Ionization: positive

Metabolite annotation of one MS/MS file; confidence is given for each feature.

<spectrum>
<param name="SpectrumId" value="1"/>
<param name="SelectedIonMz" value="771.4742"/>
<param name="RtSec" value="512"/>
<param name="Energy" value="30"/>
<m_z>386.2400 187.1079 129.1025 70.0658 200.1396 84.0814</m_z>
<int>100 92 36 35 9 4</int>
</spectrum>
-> Unknown.

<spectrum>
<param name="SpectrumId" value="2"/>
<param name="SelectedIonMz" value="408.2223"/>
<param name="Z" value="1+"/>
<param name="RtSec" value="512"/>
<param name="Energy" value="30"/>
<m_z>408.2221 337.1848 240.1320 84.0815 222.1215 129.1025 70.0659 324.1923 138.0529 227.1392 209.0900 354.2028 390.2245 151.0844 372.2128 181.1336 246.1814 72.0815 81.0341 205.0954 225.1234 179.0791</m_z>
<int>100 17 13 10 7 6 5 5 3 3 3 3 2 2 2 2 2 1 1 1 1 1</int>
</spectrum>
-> Ion C17H31N5NaO5+, likely [M+Na]+ of C17H31N5O5; structure open. Another ion of the same compound would help confirm this.
Annotated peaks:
m/z 70.0659 C4H8N+
m/z 72.0815 C4H10N+
m/z 81.0341 C5H5O+
m/z 84.0815 C5H10N+
m/z 129.1025 C6H13N2O+
m/z 138.0529 C5H9NNaO2+
m/z 151.0844 C6H12N2NaO+
m/z 179.0791 C7H12N2NaO2+
m/z 181.1336 C10H17N2O+
m/z 205.0954 C9H14N2NaO2+
m/z 209.0900 C8H14N2NaO3+
m/z 222.1215 C9H17N3NaO2+
m/z 225.1234 C11H17N2O3+
m/z 227.1392 C11H19N2O3+
m/z 240.1320 C9H19N3NaO3+
m/z 246.1814 C11H24N3O3+
m/z 324.1923 C16H26N3O4+
m/z 337.1848 C14H26N4NaO4+
m/z 354.2028 C17H28N3O5+
m/z 408.2221 C17H31N5NaO5+ precursor

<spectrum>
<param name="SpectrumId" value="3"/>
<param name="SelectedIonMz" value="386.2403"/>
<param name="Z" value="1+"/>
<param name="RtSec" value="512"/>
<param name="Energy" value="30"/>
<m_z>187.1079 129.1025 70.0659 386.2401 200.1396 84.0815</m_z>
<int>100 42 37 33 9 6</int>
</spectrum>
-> Ion C17H32N5O5+, likely [M+H]+ of C17H31N5O5; structure open. Class: Polypeptides.
Annotated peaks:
m/z 70.0659 C4H8N+
m/z 84.0815 C5H10N+
m/z 129.1025 C6H13N2O+
m/z 187.1079 C8H15N2O3+
m/z 200.1396 C9H18N3O2+
m/z 386.2401 C17H32N5O5+ precursor
Possible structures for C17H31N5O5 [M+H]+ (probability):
CC(NC(=O)C1CCCN1C(=O)C(C)NC(=O)C(N)CCCCN)C(=O)O (in silico) (14%)
CC(N)C(=O)NC(CCCCN)C(=O)N1CCCC1C(=O)NC(C)C(=O)O (in silico) (3%)
something else (83%)

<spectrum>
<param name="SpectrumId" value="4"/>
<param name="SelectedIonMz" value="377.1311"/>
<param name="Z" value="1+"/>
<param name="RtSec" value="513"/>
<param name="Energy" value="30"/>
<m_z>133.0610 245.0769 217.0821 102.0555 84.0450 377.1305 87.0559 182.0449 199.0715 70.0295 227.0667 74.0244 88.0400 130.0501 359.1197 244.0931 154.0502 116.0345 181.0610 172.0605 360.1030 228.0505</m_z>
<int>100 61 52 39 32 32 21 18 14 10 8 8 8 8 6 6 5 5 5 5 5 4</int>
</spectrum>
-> Ion C13H21N4O9+, likely [M+H]+ of C13H20N4O9; structure open.
Annotated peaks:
m/z 70.0295 C3H4NO+
m/z 74.0244 C2H4NO2+
m/z 84.0450 C4H6NO+
m/z 87.0559 C3H7N2O+
m/z 88.0400 C3H6NO2+
m/z 102.0555 C4H8NO2+
m/z 116.0345 C4H6NO3+
m/z 130.0501 C5H8NO3+
m/z 133.0610 C4H9N2O3+
m/z 154.0502 C7H8NO3+
m/z 172.0605 C7H10NO4+
m/z 181.0610 C8H9N2O3+
m/z 182.0449 C8H8NO4+
m/z 199.0715 C8H11N2O4+
m/z 217.0821 C8H13N2O5+
m/z 227.0667 C9H11N2O5+
m/z 228.0505 C9H10NO6+
m/z 244.0931 C9H14N3O5+
m/z 245.0769 C9H13N2O6+
m/z 359.1197 C13H19N4O8+
m/z 360.1030 C13H18N3O9+
m/z 377.1305 C13H21N4O9+ precursor
Possible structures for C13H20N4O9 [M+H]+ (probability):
Asp-Glu-Asn, NC(=O)CC(NC(=O)C(CCC(=O)O)NC(=O)C(N)CC(=O)O)C(=O)O (46%)
Glu-Asp-Asn, NC(=O)CC(NC(=O)C(CC(=O)O)NC(=O)C(N)CCC(=O)O)C(=O)O (3%)
something else (51%)

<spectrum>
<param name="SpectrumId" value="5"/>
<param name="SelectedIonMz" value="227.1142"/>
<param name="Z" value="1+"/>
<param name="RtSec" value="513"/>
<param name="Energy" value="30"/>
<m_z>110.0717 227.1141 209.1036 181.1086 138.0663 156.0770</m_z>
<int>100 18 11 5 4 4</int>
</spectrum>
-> Ion C9H15N4O3+, likely [M+H]+ of C9H14N4O3; structure open. Class: Carboxylic acids and derivatives.
Annotated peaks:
m/z 110.0717 C5H8N3+
m/z 138.0663 C6H8N3O+
m/z 181.1086 C8H13N4O+
m/z 209.1036 C9H13N4O2+
m/z 227.1141 C9H15N4O3+ precursor
Possible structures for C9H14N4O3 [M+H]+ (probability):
Alanylhistidine, CC(N)C(=O)NC(Cc1cnc[nH]1)C(=O)O (26%)
CC(NC(=O)C(N)Cc1cnc[nH]1)C(=O)O (4%)
Carnosine, NCCC(=O)NC(Cc1cnc[nH]1)C(=O)O (3%)
something else (67%)

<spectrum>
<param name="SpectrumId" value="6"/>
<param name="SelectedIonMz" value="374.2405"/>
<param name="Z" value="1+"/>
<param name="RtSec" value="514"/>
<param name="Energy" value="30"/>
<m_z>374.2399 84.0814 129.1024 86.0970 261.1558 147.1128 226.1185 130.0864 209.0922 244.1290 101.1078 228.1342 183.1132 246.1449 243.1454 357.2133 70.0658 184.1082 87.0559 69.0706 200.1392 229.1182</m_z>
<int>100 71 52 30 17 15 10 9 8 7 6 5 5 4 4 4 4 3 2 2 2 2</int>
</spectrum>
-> Ion C16H32N5O5+, likely [M+H]+ of C16H31N5O5; structure open.
Annotated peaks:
m/z 70.0658 C4H8N+
m/z 84.0814 C5H10N+
m/z 86.0970 C5H12N+
m/z 101.1078 C5H13N2+
m/z 129.1024 C6H13N2O+
m/z 130.0864 C6H12NO2+
m/z 147.1128 C6H15N2O2+
m/z 183.1132 C9H15N2O2+
m/z 184.1082 C8H14N3O2+
m/z 226.1185 C10H16N3O3+
m/z 228.1342 C10H18N3O3+
m/z 243.1454 C10H19N4O3+
m/z 244.1290 C10H18N3O4+
m/z 246.1449 C10H20N3O4+
m/z 261.1558 C10H21N4O4+
m/z 357.2133 C16H29N4O5+
m/z 374.2399 C16H32N5O5+ precursor

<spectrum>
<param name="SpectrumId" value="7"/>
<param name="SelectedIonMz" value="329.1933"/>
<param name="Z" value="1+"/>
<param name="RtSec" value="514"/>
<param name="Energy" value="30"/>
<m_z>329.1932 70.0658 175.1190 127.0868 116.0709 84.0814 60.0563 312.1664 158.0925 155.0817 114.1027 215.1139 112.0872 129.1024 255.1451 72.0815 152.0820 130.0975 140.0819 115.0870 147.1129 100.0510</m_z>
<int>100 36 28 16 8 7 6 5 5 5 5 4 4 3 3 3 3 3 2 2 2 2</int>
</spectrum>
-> Ion C13H25N6O4+, likely [M+H]+ of C13H24N6O4; structure open. Class: Polypeptides.
Annotated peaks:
m/z 70.0658 C4H8N+
m/z 72.0815 C4H10N+
m/z 84.0814 C5H10N+
m/z 100.0510 C3H6N3O+
m/z 112.0872 C5H10N3+
m/z 114.1027 C5H12N3+
m/z 115.0870 C5H11N2O+
m/z 116.0709 C5H10NO2+
m/z 127.0868 C6H11N2O+
m/z 129.1024 C6H13N2O+
m/z 130.0975 C5H12N3O+
m/z 140.0819 C6H10N3O+
m/z 147.1129 C6H15N2O2+
m/z 152.0820 C7H10N3O+
m/z 155.0817 C7H11N2O2+
m/z 158.0925 C6H12N3O2+
m/z 175.1190 C6H15N4O2+
m/z 215.1139 C8H15N4O3+
m/z 255.1451 C11H19N4O3+
m/z 312.1664 C13H22N5O4+
m/z 329.1932 C13H25N6O4+ precursor
Possible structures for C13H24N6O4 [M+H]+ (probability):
H-Gly-Pro-Arg-OH, NCC(=O)N1CCCC1C(=O)NC(CCCN=C(N)N)C(=O)O (42%)
prolylglycylarginine, NC(N)=NCCCC(NC(=O)CNC(=O)C1CCCN1)C(=O)O (4%)
something else (54%)

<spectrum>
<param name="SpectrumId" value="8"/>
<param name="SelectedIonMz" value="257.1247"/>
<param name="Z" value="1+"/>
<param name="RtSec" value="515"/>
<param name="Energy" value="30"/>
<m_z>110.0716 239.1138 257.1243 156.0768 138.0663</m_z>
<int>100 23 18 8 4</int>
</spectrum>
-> Ion C10H17N4O4+, likely [M+H]+ of C10H16N4O4; structure open.
Annotated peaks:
m/z 110.0716 C5H8N3+
m/z 138.0663 C6H8N3O+
m/z 156.0768 C6H10N3O2+
m/z 239.1138 C10H15N4O3+
m/z 257.1243 C10H17N4O4+ precursor
Possible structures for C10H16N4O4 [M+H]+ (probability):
Histidylthreonine, CC(O)C(NC(=O)C(N)Cc1c[nH]cn1)C(=O)O (42%)
Thr-His, CC(O)C(N)C(=O)NC(Cc1cnc[nH]1)C(=O)O (7%)
something else (51%)
